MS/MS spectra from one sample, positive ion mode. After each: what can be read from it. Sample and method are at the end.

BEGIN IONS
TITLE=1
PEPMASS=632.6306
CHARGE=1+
95.0854 4 C7H11+
109.1009 3 C8H13+
266.2840 6 C18H36N+
284.2942 11 C18H38NO+
285.2976 3
366.3722 2 C24H48NO+
577.5092 6
614.6224 5 C42H80NO+ (H2O lost)
615.6257 3
632.6312 100 C42H82NO2+ (precursor)
END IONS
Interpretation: The ion is C42H82NO2+. It comes off at 65.2 min.

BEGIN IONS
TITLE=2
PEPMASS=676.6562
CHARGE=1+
264.2676 10 C18H34N+
266.2835 11 C18H36N+
282.2782 8 C18H36NO+
284.2939 22 C18H38NO+
292.2991 9 C20H38N+
300.2890 6 C18H38NO2+
310.3094 13 C20H40NO+
640.6366 7 C44H82NO+ (2 H2O lost)
658.6478 100 C44H84NO2+ (H2O lost)
676.6544 24 C44H86NO3+ (precursor)
END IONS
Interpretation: Likely formula C44H85NO3 ([M+H]+, ion C44H86NO3+). Likely class: Sphingolipids. It comes off at 65.3 min.

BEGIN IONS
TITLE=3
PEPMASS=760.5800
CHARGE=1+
184.0739 100 C5H15NO4P+
364.2817 8
369.4100 3
392.2980 11
397.4147 3
505.1569 2
619.7236 3
741.8722 12
742.8087 18
END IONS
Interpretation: Lipid: PC 34:1 (C42H82NO8P, [M+H]+). It comes off at 65.4 min.

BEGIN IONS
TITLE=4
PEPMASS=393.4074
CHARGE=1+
95.0854 18 C7H11+
97.1010 10 C7H13+
109.1010 14 C8H13+
111.1166 6 C8H15+
123.1165 8 C9H15+
137.1321 4 C10H17+
294.3148 3
323.3298 3 C22H43O+ (C5H10 lost)
375.3979 7 C27H51+ (H2O lost)
393.4082 100 C27H53O+ (precursor)
END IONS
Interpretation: Likely formula C27H52O ([M+H]+, ion C27H53O+). It comes off at 65.6 min.
Structure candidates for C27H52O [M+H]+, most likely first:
- heptacos-18-en-2-one, CCCCCCCCC=CCCCCCCCCCCCCCCCC(C)=O, p=9%
- CCCCCCCCC=CCCCCCCCCCCCC(=O)CCCCC (in silico), p=4%
- heptacos-18-en-10-one, CCCCCCCCC=CCCCCCCCC(=O)CCCCCCCCC, p=3%
- CCCCCCCCC=CCCCCCCCCCCCCCC(=O)CCC (in silico), p=3%
- none of these, p=81%

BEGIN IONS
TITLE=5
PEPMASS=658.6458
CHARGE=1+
264.2679 14 C18H34N+
280.2991 13 C19H38N+
282.2785 3
292.2991 100 C20H38N+
310.3096 20 C20H40NO+
526.5825 2
527.5851 3
640.6370 2
658.6501 4 C44H84NO2+ (precursor)
END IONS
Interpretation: The ion is C44H84NO2+. Likely class: Sphingolipids. It comes off at 65.9 min.

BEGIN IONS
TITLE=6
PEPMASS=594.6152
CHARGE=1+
95.0853 6 C7H11+
239.2363 61 C16H31O+
267.2674 100 C18H35O+
295.2986 89 C20H39O+
300.3249 8 C19H42NO+
323.3297 47 C22H43O+
328.3567 9 C21H46NO+
356.3879 7 C23H50NO+
422.4707 7 C29H60N+
576.6024 16 C39H78NO+ (H2O lost)
END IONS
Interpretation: Best formula C39H79NO2 as [M+H]+; not identified further. It comes off at 66.0 min.

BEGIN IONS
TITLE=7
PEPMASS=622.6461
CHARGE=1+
95.0854 1
267.2674 44 C18H35O+
295.2986 2 C20H39O+
296.3302 1
300.3247 2
323.3298 38 C22H43O+
352.3917 1
356.3878 2
604.6396 4 C41H82NO+ (H2O lost)
622.6478 100 C41H84NO2+ (precursor)
END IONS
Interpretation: Best ion formula, uncertain: C41H84NO2+. It comes off at 66.0 min.

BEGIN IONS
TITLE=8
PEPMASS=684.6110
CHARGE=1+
95.0854 15 C7H11+
109.1010 14 C8H13+
123.1166 6 C9H15+
183.1739 18 C12H23O+
211.2051 7 C14H27O+
262.2524 6 C18H32N+
264.2679 19 C18H34N+
439.3771 63 C27H51O4+
467.4087 100 C29H55O4+
495.4402 5 C31H59O4+
END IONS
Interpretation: triacylglycerol; TG 38:0; C41H78O6; [M+NH4]+. It comes off at 66.4 min.

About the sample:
Source: Homo sapiens
Instrument: LTQ Orbitrap Velos
Study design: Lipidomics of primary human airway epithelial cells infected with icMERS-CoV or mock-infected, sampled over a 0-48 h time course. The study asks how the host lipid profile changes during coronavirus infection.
This injection: time: 48 h; material: primary human airway epithelial cells; treatment: mock infection; method: lipidomics LC-MS/MS positive mode, HSS T3 column, LTQ Orbitrap Velos
Study: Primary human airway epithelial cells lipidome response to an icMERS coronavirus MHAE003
